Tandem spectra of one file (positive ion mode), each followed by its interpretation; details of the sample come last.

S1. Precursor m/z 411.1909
strong (>30%): 206.117 [C12H16NO2+]
medium (5-30%): 102.055 [C4H8NO2+] 117.070 [C9H9+] 132.081 [C9H10N+] 134.096 [C9H12N+] 160.112 [C11H14N+] 178.086 [C10H12NO2+] 207.121 411.191 [C23H27N2O5+ (precursor)]
weak (<5%): 56.050 80.948 91.054 118.073 161.115 162.128 178.122 179.089 365.185 [C22H25N2O3+ loss of CH2O2]
ID: [M+H]+ of C23H26N2O5: Quinaprilat, CC(NC(CCc1ccccc1)C(=O)O)C(=O)N1Cc2ccccc2CC1C(=O)O, or an isomer much like it. Confidence 0.97. It comes off at 195 s.
Ranked candidates for C23H26N2O5 [M+H]+: 0.97 Quinaprilat, CC(NC(CCc1ccccc1)C(=O)O)C(=O)N1Cc2ccccc2CC1C(=O)O | 0.03 other

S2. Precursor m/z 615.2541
strong (>30%): 234.148 [C14H20NO2+]
medium (5-30%): 117.070 [C9H9+] 130.086 [C6H12NO2+] 132.081 [C9H10N+] 134.096 [C9H12N+] 160.112 [C11H14N+] 178.086 [C10H12NO2+] 235.152 365.186 [C22H25N2O3+] 439.222 [C25H31N2O5+ loss of C6H8O6] 440.226 442.355 554.365
weak (<5%): 80.948 154.147 233.774 371.229 374.329
ID: Likely formula C31H38N2O11 ([M+H]+, ion C31H39N2O11+). Class: Carboxylic acids and derivatives. Confidence 0.98. It comes off at 214 s.
Ranked candidates for C31H38N2O11 [M+H]+: 0.20 CCOC(=O)C(CCc1ccccc1)NC(C)C(=O)N1Cc2ccccc2CC1C(=O)OC1OC(C(=O)O)C(O)C(O)C1O (in silico) | 0.80 other

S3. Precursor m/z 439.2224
strong (>30%): 130.086 [C6H12NO2+] 234.148 [C14H20NO2+]
medium (5-30%): 90.977 117.070 [C9H9+] 134.096 [C9H12N+] 158.964 160.112 [C11H14N+] 235.152 365.186 [C22H25N2O3+ loss of C3H6O2]
weak (<5%): 56.050 80.948 102.055 128.954 178.086 226.952 366.189 374.660 439.221 [C25H31N2O5+ (precursor)]
ID: [M+H]+ of C25H30N2O5: quinapril, CCOC(=O)C(CCc1ccccc1)NC(C)C(=O)N1Cc2ccccc2CC1C(=O)O, or an isomer much like it. Class: Carboxylic acids and derivatives. Confidence 0.91. It comes off at 232 s.
Ranked candidates for C25H30N2O5 [M+H]+: 0.33 quinapril, CCOC(=O)C(CCc1ccccc1)NC(C)C(=O)N1Cc2ccccc2CC1C(=O)O | 0.67 other

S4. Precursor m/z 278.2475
strong (>30%): 67.055 [C5H7+] 80.948 81.070 [C6H9+ loss of C12H23NO] 95.086 [C7H11+ loss of C11H21NO] 107.086 [C8H11+ loss of C10H21NO] 109.101 [C8H13+ loss of C10H19NO] 121.101 [C9H13+ loss of C9H19NO] 135.117 [C10H15+ loss of C8H17NO] 163.148 [C12H19+ loss of C6H13NO] 219.057 243.210 [C18H27+ loss of H2O + NH3] 261.221 [C18H29O+ loss of NH3]
medium (5-30%): 64.978 90.977 93.070 [C7H9+ loss of C11H23NO] 123.117 [C9H15+ loss of C9H17NO] 149.132 [C11H17+ loss of C7H15NO] 159.117
ID: Ion formula C18H32NO+; adduct and structure open. Confidence 0.96. It comes off at 294 s.

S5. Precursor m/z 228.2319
strong (>30%): 228.232 [C14H30NO+ (precursor)]
medium (5-30%): 88.076 [C4H10NO+ loss of C10H20] 102.092 [C5H12NO+ loss of C9H18]
weak (<5%): 57.071 [C4H9+ loss of C10H21NO] 69.070 [C5H9+ loss of C9H21NO] 71.086 [C5H11+ loss of C9H19NO] 74.061 [C3H8NO+ loss of C11H22] 81.070 [C6H9+ loss of C8H21NO] 83.086 [C6H11+ loss of C8H19NO] 85.102 [C6H13+ loss of C8H17NO] 90.977 95.086 [C7H11+ loss of C7H19NO] 97.102 [C7H13+ loss of C7H17NO] 109.101 [C8H13+ loss of C6H17NO] 116.107 [C6H14NO+ loss of C8H16] 119.975 163.965 175.148
ID: [M+H]+ of C14H29NO: Tetradecanamide, CCCCCCCCCCCCCC(N)=O, or an isomer much like it. Class: Fatty Acyls. Confidence 0.90. It comes off at 347 s.
Ranked candidates for C14H29NO [M+H]+: 0.90 Tetradecanamide, CCCCCCCCCCCCCC(N)=O | 0.10 other

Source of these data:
Species: Homo sapiens
Mass spectrometer: Q Exactive
Material: blood plasma
Study: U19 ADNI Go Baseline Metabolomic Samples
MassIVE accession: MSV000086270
